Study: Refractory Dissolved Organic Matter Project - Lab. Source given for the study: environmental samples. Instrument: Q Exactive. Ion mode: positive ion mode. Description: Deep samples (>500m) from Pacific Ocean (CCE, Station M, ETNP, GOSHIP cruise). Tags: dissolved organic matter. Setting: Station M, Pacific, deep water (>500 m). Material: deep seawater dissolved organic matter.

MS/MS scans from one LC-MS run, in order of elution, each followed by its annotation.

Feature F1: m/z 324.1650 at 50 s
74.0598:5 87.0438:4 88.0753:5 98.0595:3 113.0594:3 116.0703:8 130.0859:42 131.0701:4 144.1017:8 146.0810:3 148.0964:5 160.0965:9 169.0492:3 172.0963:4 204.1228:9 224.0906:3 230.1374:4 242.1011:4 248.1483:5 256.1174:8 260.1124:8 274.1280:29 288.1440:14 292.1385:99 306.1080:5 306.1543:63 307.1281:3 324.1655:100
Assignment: The ion is C13H26NO8+. Class: Organooxygen compounds. Confidence 1.00.
Peak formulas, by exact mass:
  m/z 324.1655 C13H26NO8+ (precursor)
  m/z 306.1543 C13H24NO7+ (loss of H2O)
  m/z 292.1385 C12H22NO7+ (loss of CH4O)
  m/z 288.1440 C13H22NO6+ (loss of 2 H2O)
  m/z 274.1280 C12H20NO6+ (loss of CH6O2)
  m/z 260.1124 C11H18NO6+ (loss of C2H8O2)
  m/z 256.1174 C12H18NO5+ (loss of CH8O3)
  m/z 248.1483 C11H22NO5+ (loss of C2H4O3)
  m/z 242.1011 C11H16NO5+ (loss of C2H10O3)
  m/z 230.1374 C11H20NO4+ (loss of C2H6O4)
  m/z 204.1228 C9H18NO4+
  m/z 172.0963 C8H14NO3+
  m/z 160.0965 C7H14NO3+
  m/z 148.0964 C6H14NO3+
  m/z 144.1017 C7H14NO2+
  m/z 131.0701 C6H11O3+
  m/z 130.0859 C6H12NO2+
  m/z 116.0703 C5H10NO2+
  m/z 88.0753 C4H10NO+
  m/z 87.0438 C4H7O2+
  m/z 74.0598 C3H8NO+

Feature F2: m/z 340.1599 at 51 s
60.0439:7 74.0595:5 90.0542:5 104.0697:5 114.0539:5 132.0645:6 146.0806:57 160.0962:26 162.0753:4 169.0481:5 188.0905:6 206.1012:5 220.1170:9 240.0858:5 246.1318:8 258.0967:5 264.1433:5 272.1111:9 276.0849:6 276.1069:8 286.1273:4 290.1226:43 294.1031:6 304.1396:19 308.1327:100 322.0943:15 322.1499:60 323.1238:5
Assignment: Likely formula C13H25NO9 ([M+H]+, ion C13H26NO9+). Confidence 0.99.
Peak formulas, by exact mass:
  m/z 308.1327 C12H22NO8+ (loss of CH4O)
  m/z 290.1226 C12H20NO7+ (loss of CH6O2)
  m/z 286.1273 C13H20NO6+ (loss of 3 H2O)
  m/z 276.1069 C11H18NO7+ (loss of C2H8O2)
  m/z 272.1111 C12H18NO6+ (loss of CH8O3)
  m/z 264.1433 C11H22NO6+ (loss of C2H4O3)
  m/z 258.0967 C11H16NO6+ (loss of C2H10O3)
  m/z 246.1318 C11H20NO5+ (loss of C2H6O4)
  m/z 240.0858 C11H14NO5+
  m/z 220.1170 C9H18NO5+
  m/z 206.1012 C8H16NO5+
  m/z 188.0905 C8H14NO4+
  m/z 169.0481 C8H9O4+
  m/z 162.0753 C6H12NO4+
  m/z 160.0962 C7H14NO3+
  m/z 146.0806 C6H12NO3+
  m/z 132.0645 C5H10NO3+
  m/z 114.0539 C5H8NO2+
  m/z 104.0697 C4H10NO2+
  m/z 90.0542 C3H8NO2+
  m/z 74.0595 C3H8NO+
  m/z 60.0439 C2H6NO+
Candidates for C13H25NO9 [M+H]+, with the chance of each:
  Camiglibose, COC1OC(CN2CC(O)C(O)C(O)C2CO)C(O)C(O)C1O 0.34
  OCC1NC(CC2OC(CO)C(O)C(O)C2O)C(O)C(O)C1O 0.05
  COC1OC(C)C(NC2OC(CO)C(O)C(O)C2O)C(O)C1O 0.04
  none of these 0.57

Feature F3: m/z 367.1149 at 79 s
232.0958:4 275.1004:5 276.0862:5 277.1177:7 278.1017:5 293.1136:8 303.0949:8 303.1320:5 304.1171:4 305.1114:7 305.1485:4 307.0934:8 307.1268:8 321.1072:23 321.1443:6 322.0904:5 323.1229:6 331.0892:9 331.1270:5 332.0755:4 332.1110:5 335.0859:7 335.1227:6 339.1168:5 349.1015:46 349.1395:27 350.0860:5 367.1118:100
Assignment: The ion is C16H19N2O8+. Confidence 0.94.
Peak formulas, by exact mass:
  m/z 367.1118 C16H19N2O8+ (precursor)
  m/z 350.0860 C16H16NO8+ (loss of NH3)
  m/z 349.1015 C16H17N2O7+ (loss of H2O)
  m/z 339.1168 C15H19N2O7+ (loss of CO)
  m/z 335.0859 C15H15N2O7+ (loss of CH4O)
  m/z 332.0755 C16H14NO7+ (loss of H2O + NH3)
  m/z 323.1229 C15H19N2O6+ (loss of CO2)
  m/z 322.0904 C15H16NO7+ (loss of CH3NO)
  m/z 321.1072 C15H17N2O6+ (loss of CH2O2)
  m/z 305.1114 C15H17N2O5+ (loss of CH2O3)
  m/z 303.0949 C12H17NO8+•
  m/z 278.1017 C14H16NO5+ (loss of C2H3NO3)
  m/z 277.1177 C14H17N2O4+ (loss of C2H2O4)
  m/z 276.0862 C14H14NO5+ (loss of C2H5NO3)
  m/z 275.1004 C14H15N2O4+ (loss of C2H4O4)
  m/z 232.0958 C13H14NO3+

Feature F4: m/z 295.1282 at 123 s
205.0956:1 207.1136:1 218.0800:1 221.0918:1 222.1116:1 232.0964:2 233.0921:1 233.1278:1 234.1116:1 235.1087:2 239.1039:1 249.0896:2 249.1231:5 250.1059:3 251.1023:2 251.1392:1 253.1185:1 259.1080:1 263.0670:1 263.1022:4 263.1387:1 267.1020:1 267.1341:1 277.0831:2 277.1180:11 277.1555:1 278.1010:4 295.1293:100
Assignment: The ion is C14H19N2O5+. Confidence 0.95.
Peak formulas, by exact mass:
  m/z 295.1293 C14H19N2O5+ (precursor)
  m/z 278.1010 C14H16NO5+ (loss of NH3)
  m/z 277.1180 C14H17N2O4+ (loss of H2O)
  m/z 263.1022 C13H15N2O4+ (loss of CH4O)
  m/z 251.1023 C12H15N2O4+ (loss of C2H4O)
  m/z 250.1059 C13H16NO4+ (loss of CH3NO)
  m/z 249.1231 C13H17N2O3+ (loss of CH2O2)
  m/z 234.1116 C13H16NO3+ (loss of CH3NO2)
  m/z 233.1278 C13H17N2O2+ (loss of CH2O3)
  m/z 232.0964 C13H14NO3+ (loss of CH5NO2)
  m/z 222.1116 C12H16NO3+ (loss of C2H3NO2)
  m/z 221.0918 C11H13N2O3+ (loss of C3H6O2)
  m/z 218.0800 C12H12NO3+ (loss of C2H7NO2)
  m/z 205.0956 C11H13N2O2+ (loss of C3H6O3)

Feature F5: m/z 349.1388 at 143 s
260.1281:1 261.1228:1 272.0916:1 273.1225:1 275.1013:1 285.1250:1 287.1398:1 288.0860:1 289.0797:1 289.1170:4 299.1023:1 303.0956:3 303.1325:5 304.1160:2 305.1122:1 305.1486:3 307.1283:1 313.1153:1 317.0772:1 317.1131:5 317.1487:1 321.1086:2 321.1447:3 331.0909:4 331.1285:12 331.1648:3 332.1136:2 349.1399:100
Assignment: Precursor ion composition C17H21N2O6+; no structure assigned.
Peak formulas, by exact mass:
  m/z 349.1399 C17H21N2O6+ (precursor)
  m/z 331.1285 C17H19N2O5+ (loss of H2O)
  m/z 317.1131 C16H17N2O5+ (loss of CH4O)
  m/z 307.1283 C15H19N2O5+ (loss of C2H2O)
  m/z 305.1486 C16H21N2O4+ (loss of CO2)
  m/z 305.1122 C15H17N2O5+ (loss of C2H4O)
  m/z 304.1160 C16H18NO5+ (loss of CH3NO)
  m/z 303.1325 C16H19N2O4+ (loss of CH2O2)
  m/z 303.0956 C15H15N2O5+ (loss of C2H6O)
  m/z 299.1023 C16H15N2O4+ (loss of CH6O2)
  m/z 289.1170 C15H17N2O4+ (loss of C2H4O2)
  m/z 289.0797 C14H13N2O5+ (loss of C3H8O)
  m/z 288.0860 C15H14NO5+ (loss of C2H7NO)
  m/z 275.1013 C14H15N2O4+ (loss of C3H6O2)
  m/z 273.1225 C15H17N2O3+ (loss of C2H4O3)
  m/z 272.0916 C15H14NO4+ (loss of C2H7NO2)
  m/z 261.1228 C14H17N2O3+ (loss of C3H4O3)
  m/z 260.1281 C15H18NO3+ (loss of C2H3NO3)

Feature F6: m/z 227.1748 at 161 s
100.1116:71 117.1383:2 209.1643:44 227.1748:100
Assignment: The ion is C12H23N2O2+. Confidence 1.00.
Peak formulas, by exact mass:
  m/z 227.1748 C12H23N2O2+ (precursor)
  m/z 209.1643 C12H21N2O+ (loss of H2O)
  m/z 100.1116 C6H14N+

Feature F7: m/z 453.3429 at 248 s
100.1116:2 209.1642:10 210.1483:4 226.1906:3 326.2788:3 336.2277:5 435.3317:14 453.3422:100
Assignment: The ion is C24H45N4O4+. Class: Lactams. Confidence 1.00.
Peak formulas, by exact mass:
  m/z 453.3422 C24H45N4O4+ (precursor)
  m/z 435.3317 C24H43N4O3+ (loss of H2O)
  m/z 336.2277 C18H30N3O3+
  m/z 326.2788 C18H36N3O2+
  m/z 226.1906 C12H24N3O+
  m/z 210.1483 C12H20NO2+
  m/z 209.1642 C12H21N2O+
  m/z 100.1116 C6H14N+

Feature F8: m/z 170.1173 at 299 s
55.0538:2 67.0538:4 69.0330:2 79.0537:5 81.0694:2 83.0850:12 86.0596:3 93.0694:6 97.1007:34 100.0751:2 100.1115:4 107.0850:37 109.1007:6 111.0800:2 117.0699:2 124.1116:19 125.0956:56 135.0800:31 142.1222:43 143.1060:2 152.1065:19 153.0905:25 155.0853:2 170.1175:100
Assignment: The ion is C9H16NO2+. Confidence 1.00.
Peak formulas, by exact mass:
  m/z 170.1175 C9H16NO2+ (precursor)
  m/z 153.0905 C9H13O2+ (loss of NH3)
  m/z 152.1065 C9H14NO+ (loss of H2O)
  m/z 142.1222 C8H16NO+ (loss of CO)
  m/z 135.0800 C9H11O+ (loss of H2O + NH3)
  m/z 125.0956 C8H13O+ (loss of CH3NO)
  m/z 124.1116 C8H14N+ (loss of CH2O2)
  m/z 109.1007 C8H13+ (loss of CH3NO2)
  m/z 107.0850 C8H11+ (loss of CH5NO2)
  m/z 100.1115 C6H14N+ (loss of C3H2O2)
  m/z 97.1007 C7H13+ (loss of C2H3NO2)
  m/z 93.0694 C7H9+ (loss of C2H7NO2)
  m/z 86.0596 C4H8NO+ (loss of C5H8O)
  m/z 83.0850 C6H11+ (loss of C3H5NO2)
  m/z 79.0537 C6H7+ (loss of C3H9NO2)
  m/z 67.0538 C5H7+

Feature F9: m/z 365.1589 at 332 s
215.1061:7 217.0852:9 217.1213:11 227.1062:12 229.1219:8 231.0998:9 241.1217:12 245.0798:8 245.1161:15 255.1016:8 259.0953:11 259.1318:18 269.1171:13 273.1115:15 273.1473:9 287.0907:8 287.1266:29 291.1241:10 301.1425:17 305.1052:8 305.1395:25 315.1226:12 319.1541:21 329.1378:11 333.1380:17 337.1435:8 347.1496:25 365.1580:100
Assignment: Likely formula C19H24O7 ([M+H]+, ion C19H25O7+). Confidence 0.95.
Peak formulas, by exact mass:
  m/z 365.1580 C19H25O7+ (precursor)
  m/z 329.1378 C19H21O5+ (loss of 2 H2O)
  m/z 315.1226 C18H19O5+ (loss of CH6O2)
  m/z 301.1425 C18H21O4+ (loss of CH2O2 + H2O)
  m/z 287.1266 C17H19O4+ (loss of C2H6O3)
  m/z 287.0907 C16H15O5+ (loss of C3H10O2)
  m/z 273.1473 C17H21O3+ (loss of C2H4O4)
  m/z 273.1115 C16H17O4+ (loss of C3H8O3)
  m/z 269.1171 C17H17O3+ (loss of C2H8O4)
  m/z 259.1318 C16H19O3+
  m/z 259.0953 C15H15O4+
  m/z 255.1016 C16H15O3+
  m/z 245.1161 C15H17O3+
  m/z 245.0798 C14H13O4+
  m/z 241.1217 C16H17O2+
  m/z 231.0998 C14H15O3+
  m/z 229.1219 C15H17O2+
  m/z 227.1062 C15H15O2+
  m/z 217.1213 C14H17O2+
  m/z 217.0852 C13H13O3+
  m/z 215.1061 C14H15O2+

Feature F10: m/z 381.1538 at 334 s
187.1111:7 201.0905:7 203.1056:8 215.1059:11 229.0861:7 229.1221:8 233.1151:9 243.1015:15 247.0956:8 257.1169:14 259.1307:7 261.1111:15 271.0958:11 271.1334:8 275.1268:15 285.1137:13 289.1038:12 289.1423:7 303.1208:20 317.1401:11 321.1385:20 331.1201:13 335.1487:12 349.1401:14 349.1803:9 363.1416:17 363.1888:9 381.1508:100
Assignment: Likely formula C19H24O8 ([M+H]+, ion C19H25O8+). Confidence 0.91.
Peak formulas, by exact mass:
  m/z 381.1508 C19H25O8+ (precursor)
  m/z 363.1416 C19H23O7+ (loss of H2O)
  m/z 335.1487 C18H23O6+ (loss of CH2O2)
  m/z 303.1208 C17H19O5+ (loss of C2H6O3)
  m/z 289.1423 C17H21O4+ (loss of C2H4O4)
  m/z 275.1268 C16H19O4+
  m/z 271.0958 C16H15O4+
  m/z 261.1111 C15H17O4+
  m/z 259.1307 C16H19O3+
  m/z 257.1169 C16H17O3+
  m/z 247.0956 C14H15O4+
  m/z 243.1015 C15H15O3+
  m/z 229.1221 C15H17O2+
  m/z 215.1059 C14H15O2+
  m/z 203.1056 C13H15O2+
  m/z 201.0905 C13H13O2+
  m/z 187.1111 C13H15O+

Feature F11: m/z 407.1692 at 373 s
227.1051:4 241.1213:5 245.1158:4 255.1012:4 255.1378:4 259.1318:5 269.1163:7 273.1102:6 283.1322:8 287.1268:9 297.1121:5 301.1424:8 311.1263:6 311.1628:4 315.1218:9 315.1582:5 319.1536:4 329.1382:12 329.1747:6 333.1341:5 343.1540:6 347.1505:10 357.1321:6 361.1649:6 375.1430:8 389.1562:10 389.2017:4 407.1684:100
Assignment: The ion is C21H27O8+. Confidence 0.92.
Peak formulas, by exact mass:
  m/z 407.1684 C21H27O8+ (precursor)
  m/z 389.1562 C21H25O7+ (loss of H2O)
  m/z 375.1430 C20H23O7+ (loss of CH4O)
  m/z 357.1321 C20H21O6+ (loss of CH6O2)
  m/z 329.1747 C20H25O4+ (loss of CH2O4)
  m/z 329.1382 C19H21O5+ (loss of C2H6O3)
  m/z 319.1536 C18H23O5+ (loss of C3H4O3)
  m/z 315.1582 C19H23O4+ (loss of C2H4O4)
  m/z 315.1218 C18H19O5+ (loss of C3H8O3)
  m/z 311.1628 C20H23O3+ (loss of CH4O5)
  m/z 311.1263 C19H19O4+ (loss of C2H8O4)
  m/z 301.1424 C18H21O4+
  m/z 297.1121 C18H17O4+
  m/z 287.1268 C17H19O4+
  m/z 283.1322 C18H19O3+
  m/z 273.1102 C16H17O4+
  m/z 269.1163 C17H17O3+
  m/z 259.1318 C16H19O3+
  m/z 255.1378 C17H19O2+
  m/z 255.1012 C16H15O3+
  m/z 245.1158 C15H17O3+
  m/z 241.1213 C16H17O2+
  m/z 227.1051 C15H15O2+

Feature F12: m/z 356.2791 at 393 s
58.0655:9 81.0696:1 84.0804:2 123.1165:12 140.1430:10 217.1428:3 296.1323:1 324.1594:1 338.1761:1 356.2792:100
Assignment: The ion is C20H38NO4+. Class: Fatty Acyls. Confidence 1.00.
Peak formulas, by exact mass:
  m/z 356.2792 C20H38NO4+ (precursor)
  m/z 217.1428 C11H21O4+
  m/z 140.1430 C9H18N+
  m/z 123.1165 C9H15+
  m/z 84.0804 C5H10N+
  m/z 81.0696 C6H9+
  m/z 58.0655 C3H8N+

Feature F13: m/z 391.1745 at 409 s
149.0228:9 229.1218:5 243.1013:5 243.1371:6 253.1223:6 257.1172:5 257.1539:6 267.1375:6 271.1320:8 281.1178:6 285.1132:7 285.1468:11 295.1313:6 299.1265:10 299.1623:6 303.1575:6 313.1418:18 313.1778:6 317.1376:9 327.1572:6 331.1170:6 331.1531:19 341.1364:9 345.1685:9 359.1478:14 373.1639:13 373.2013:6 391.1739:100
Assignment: The ion is C21H27O7+. Confidence 0.97.
Peak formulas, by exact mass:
  m/z 391.1739 C21H27O7+ (precursor)
  m/z 373.1639 C21H25O6+ (loss of H2O)
  m/z 359.1478 C20H23O6+ (loss of CH4O)
  m/z 345.1685 C20H25O5+ (loss of CH2O2)
  m/z 341.1364 C20H21O5+ (loss of CH6O2)
  m/z 331.1531 C19H23O5+ (loss of C2H4O2)
  m/z 331.1170 C18H19O6+ (loss of C3H8O)
  m/z 327.1572 C20H23O4+ (loss of CH2O2 + H2O)
  m/z 317.1376 C18H21O5+ (loss of C3H6O2)
  m/z 313.1778 C20H25O3+ (loss of CH2O4)
  m/z 313.1418 C19H21O4+ (loss of C2H6O3)
  m/z 303.1575 C18H23O4+ (loss of C3H4O3)
  m/z 299.1623 C19H23O3+ (loss of C2H4O4)
  m/z 299.1265 C18H19O4+ (loss of C3H8O3)
  m/z 295.1313 C19H19O3+ (loss of C2H8O4)
  m/z 285.1468 C18H21O3+
  m/z 271.1320 C17H19O3+
  m/z 267.1375 C18H19O2+
  m/z 257.1172 C16H17O3+
  m/z 253.1223 C17H17O2+
  m/z 243.1371 C16H19O2+
  m/z 243.1013 C15H15O3+
  m/z 229.1218 C15H17O2+
  m/z 149.0228 C8H5O3+

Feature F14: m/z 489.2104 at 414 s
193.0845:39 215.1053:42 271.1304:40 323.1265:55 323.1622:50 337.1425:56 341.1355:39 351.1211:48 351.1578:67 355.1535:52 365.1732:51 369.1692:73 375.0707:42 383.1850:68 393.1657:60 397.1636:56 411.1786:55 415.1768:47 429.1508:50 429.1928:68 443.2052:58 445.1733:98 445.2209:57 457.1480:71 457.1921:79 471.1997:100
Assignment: The ion is C26H33O9+. Confidence 0.98.
Peak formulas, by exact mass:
  m/z 471.1997 C26H31O8+ (loss of H2O)
  m/z 445.2209 C25H33O7+ (loss of CO2)
  m/z 443.2052 C25H31O7+ (loss of CH2O2)
  m/z 429.1508 C23H25O8+ (loss of C3H8O)
  m/z 411.1786 C24H27O6+ (loss of C2H6O3)
  m/z 397.1636 C23H25O6+ (loss of C3H8O3)
  m/z 383.1850 C23H27O5+
  m/z 375.0707 C18H15O9+
  m/z 369.1692 C22H25O5+
  m/z 365.1732 C23H25O4+
  m/z 355.1535 C21H23O5+
  m/z 351.1578 C22H23O4+
  m/z 341.1355 C20H21O5+
  m/z 337.1425 C21H21O4+
  m/z 323.1622 C21H23O3+
  m/z 323.1265 C20H19O4+
  m/z 215.1053 C14H15O2+
  m/z 193.0845 C11H13O3+

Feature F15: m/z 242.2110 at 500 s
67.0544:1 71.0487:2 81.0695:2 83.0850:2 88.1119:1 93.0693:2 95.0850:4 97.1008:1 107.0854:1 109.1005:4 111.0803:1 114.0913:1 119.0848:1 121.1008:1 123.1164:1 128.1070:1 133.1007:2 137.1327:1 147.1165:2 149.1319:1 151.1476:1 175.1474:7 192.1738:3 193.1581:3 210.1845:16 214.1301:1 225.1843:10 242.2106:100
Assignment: The ion is C14H28NO2+. Confidence 1.00.
Peak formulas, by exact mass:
  m/z 242.2106 C14H28NO2+ (precursor)
  m/z 225.1843 C14H25O2+ (loss of NH3)
  m/z 210.1845 C13H24NO+ (loss of CH4O)
  m/z 193.1581 C13H21O+ (loss of CH7NO)
  m/z 192.1738 C13H22N+ (loss of CH6O2)
  m/z 175.1474 C13H19+ (loss of CH9NO2)
  m/z 149.1319 C11H17+ (loss of C3H11NO2)
  m/z 147.1165 C11H15+ (loss of C3H13NO2)
  m/z 133.1007 C10H13+
  m/z 123.1164 C9H15+
  m/z 121.1008 C9H13+
  m/z 119.0848 C9H11+
  m/z 111.0803 C7H11O+
  m/z 109.1005 C8H13+
  m/z 107.0854 C8H11+
  m/z 97.1008 C7H13+
  m/z 95.0850 C7H11+
  m/z 93.0693 C7H9+
  m/z 83.0850 C6H11+
  m/z 81.0695 C6H9+
  m/z 71.0487 C4H7O+
  m/z 67.0544 C5H7+

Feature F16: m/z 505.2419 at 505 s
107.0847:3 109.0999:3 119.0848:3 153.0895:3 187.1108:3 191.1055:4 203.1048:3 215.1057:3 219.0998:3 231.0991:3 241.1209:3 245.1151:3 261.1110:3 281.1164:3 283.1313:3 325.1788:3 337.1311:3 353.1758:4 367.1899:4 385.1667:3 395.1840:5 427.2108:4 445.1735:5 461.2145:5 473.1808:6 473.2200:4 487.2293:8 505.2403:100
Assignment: The ion is C27H37O9+. Confidence 0.92.
Peak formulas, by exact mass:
  m/z 505.2403 C27H37O9+ (precursor)
  m/z 487.2293 C27H35O8+ (loss of H2O)
  m/z 461.2145 C25H33O8+ (loss of C2H4O)
  m/z 427.2108 C25H31O6+ (loss of C2H6O3)
  m/z 395.1840 C24H27O5+
  m/z 367.1899 C23H27O4+
  m/z 325.1788 C21H25O3+
  m/z 283.1313 C18H19O3+
  m/z 281.1164 C18H17O3+
  m/z 261.1110 C15H17O4+
  m/z 241.1209 C16H17O2+
  m/z 219.0998 C13H15O3+
  m/z 215.1057 C14H15O2+
  m/z 203.1048 C13H15O2+
  m/z 191.1055 C12H15O2+
  m/z 187.1108 C13H15O+
  m/z 153.0895 C9H13O2+
  m/z 119.0848 C9H11+
  m/z 109.0999 C8H13+
  m/z 107.0847 C8H11+

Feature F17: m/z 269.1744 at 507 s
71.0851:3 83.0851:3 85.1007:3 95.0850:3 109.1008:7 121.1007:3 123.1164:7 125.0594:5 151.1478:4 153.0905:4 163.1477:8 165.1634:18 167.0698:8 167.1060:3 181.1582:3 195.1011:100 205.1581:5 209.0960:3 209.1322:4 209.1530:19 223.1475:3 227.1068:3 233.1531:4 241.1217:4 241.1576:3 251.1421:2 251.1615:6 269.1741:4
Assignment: The ion is C15H25O4+. Confidence 1.00.
Peak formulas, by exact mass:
  m/z 269.1741 C15H25O4+ (precursor)
  m/z 233.1531 C15H21O2+ (loss of 2 H2O)
  m/z 209.1530 C13H21O2+ (loss of C2H4O2)
  m/z 205.1581 C14H21O+ (loss of CH2O2 + H2O)
  m/z 195.1011 C11H15O3+ (loss of C4H10O)
  m/z 167.0698 C9H11O3+
  m/z 165.1634 C12H21+
  m/z 163.1477 C12H19+
  m/z 151.1478 C11H19+
  m/z 125.0594 C7H9O2+
  m/z 123.1164 C9H15+
  m/z 109.1008 C8H13+

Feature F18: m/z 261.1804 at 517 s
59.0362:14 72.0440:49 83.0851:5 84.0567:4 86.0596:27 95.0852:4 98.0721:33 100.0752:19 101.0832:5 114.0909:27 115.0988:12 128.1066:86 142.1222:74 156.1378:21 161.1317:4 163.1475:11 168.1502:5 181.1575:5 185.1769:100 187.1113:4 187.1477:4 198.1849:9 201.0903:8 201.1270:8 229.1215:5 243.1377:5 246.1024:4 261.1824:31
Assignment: Likely formula C12H24N2O4 ([M+H]+, ion C12H25N2O4+). Confidence 0.85.
Peak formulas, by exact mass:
  m/z 261.1824 C12H25N2O4+ (precursor)
  m/z 156.1378 C9H18NO+
  m/z 142.1222 C8H16NO+
  m/z 128.1066 C7H14NO+
  m/z 114.0909 C6H12NO+
  m/z 100.0752 C5H10NO+
  m/z 86.0596 C4H8NO+
  m/z 83.0851 C6H11+
  m/z 72.0440 C3H6NO+

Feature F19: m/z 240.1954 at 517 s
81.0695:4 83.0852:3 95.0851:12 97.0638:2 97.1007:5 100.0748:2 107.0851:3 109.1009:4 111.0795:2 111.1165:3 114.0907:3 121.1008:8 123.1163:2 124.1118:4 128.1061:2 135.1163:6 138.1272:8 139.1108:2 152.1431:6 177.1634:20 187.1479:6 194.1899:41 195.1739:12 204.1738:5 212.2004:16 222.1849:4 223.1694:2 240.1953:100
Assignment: The ion is C14H26NO2+. Confidence 1.00.
Peak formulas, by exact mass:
  m/z 240.1953 C14H26NO2+ (precursor)
  m/z 222.1849 C14H24NO+ (loss of H2O)
  m/z 212.2004 C13H26NO+ (loss of CO)
  m/z 204.1738 C14H22N+ (loss of 2 H2O)
  m/z 195.1739 C13H23O+ (loss of CH3NO)
  m/z 194.1899 C13H24N+ (loss of CH2O2)
  m/z 187.1479 C14H19+ (loss of 2 H2O + NH3)
  m/z 177.1634 C13H21+ (loss of CH5NO2)
  m/z 152.1431 C10H18N+ (loss of C4H8O2)
  m/z 139.1108 C9H15O+
  m/z 138.1272 C9H16N+
  m/z 135.1163 C10H15+
  m/z 128.1061 C7H14NO+
  m/z 124.1118 C8H14N+
  m/z 123.1163 C9H15+
  m/z 121.1008 C9H13+
  m/z 114.0907 C6H12NO+
  m/z 111.1165 C8H15+
  m/z 111.0795 C7H11O+
  m/z 109.1009 C8H13+
  m/z 107.0851 C8H11+
  m/z 100.0748 C5H10NO+
  m/z 97.1007 C7H13+
  m/z 97.0638 C6H9O+
  m/z 95.0851 C7H11+
  m/z 83.0852 C6H11+
  m/z 81.0695 C6H9+

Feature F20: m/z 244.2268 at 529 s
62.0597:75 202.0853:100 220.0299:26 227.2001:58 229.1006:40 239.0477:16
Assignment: Level 3: NAE 12:0 | C14H29NO2 | [M+H]+.
Peak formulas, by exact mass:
  m/z 227.2001 C14H27O2+ (loss of NH3)
  m/z 62.0597 C2H8NO+

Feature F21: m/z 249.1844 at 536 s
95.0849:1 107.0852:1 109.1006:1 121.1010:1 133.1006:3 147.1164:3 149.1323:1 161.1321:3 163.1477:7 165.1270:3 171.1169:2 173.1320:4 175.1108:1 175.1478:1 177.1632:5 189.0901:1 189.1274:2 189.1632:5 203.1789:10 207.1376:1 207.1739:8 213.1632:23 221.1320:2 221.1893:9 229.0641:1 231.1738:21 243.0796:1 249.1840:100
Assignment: Likely formula C16H24O2 ([M+H]+, ion C16H25O2+). Confidence 0.75.
Peak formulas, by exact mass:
  m/z 249.1840 C16H25O2+ (precursor)
  m/z 231.1738 C16H23O+ (loss of H2O)
  m/z 221.1893 C15H25O+ (loss of CO)
  m/z 213.1632 C16H21+ (loss of 2 H2O)
  m/z 207.1739 C14H23O+ (loss of C2H2O)
  m/z 207.1376 C13H19O2+ (loss of C3H6)
  m/z 203.1789 C15H23+ (loss of CH2O2)
  m/z 189.1632 C14H21+ (loss of C2H4O2)
  m/z 189.1274 C13H17O+ (loss of C3H8O)
  m/z 177.1632 C13H21+ (loss of C3H4O2)
  m/z 175.1478 C13H19+ (loss of C3H6O2)
  m/z 175.1108 C12H15O+ (loss of C4H10O)
  m/z 173.1320 C13H17+ (loss of C3H8O2)
  m/z 171.1169 C13H15+ (loss of C3H10O2)
  m/z 165.1270 C11H17O+ (loss of C5H8O)
  m/z 163.1477 C12H19+ (loss of C4H6O2)
  m/z 161.1321 C12H17+ (loss of C4H8O2)
  m/z 149.1323 C11H17+
  m/z 147.1164 C11H15+
  m/z 133.1006 C10H13+
  m/z 121.1010 C9H13+
  m/z 109.1006 C8H13+
  m/z 107.0852 C8H11+
  m/z 95.0849 C7H11+

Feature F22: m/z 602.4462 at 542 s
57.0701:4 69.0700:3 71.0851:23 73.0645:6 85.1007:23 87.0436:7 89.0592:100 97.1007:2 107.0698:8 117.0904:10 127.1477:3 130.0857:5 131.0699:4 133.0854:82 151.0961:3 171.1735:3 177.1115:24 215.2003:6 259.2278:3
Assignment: The ion is C29H64NO11+. Class: Organooxygen compounds. Confidence 1.00.
Peak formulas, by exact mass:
  m/z 215.2003 C13H27O2+
  m/z 177.1115 C8H17O4+
  m/z 133.0854 C6H13O3+
  m/z 117.0904 C6H13O2+
  m/z 107.0698 C4H11O3+
  m/z 89.0592 C4H9O2+
  m/z 87.0436 C4H7O2+
  m/z 85.1007 C6H13+
  m/z 73.0645 C4H9O+
  m/z 71.0851 C5H11+
  m/z 57.0701 C4H9+
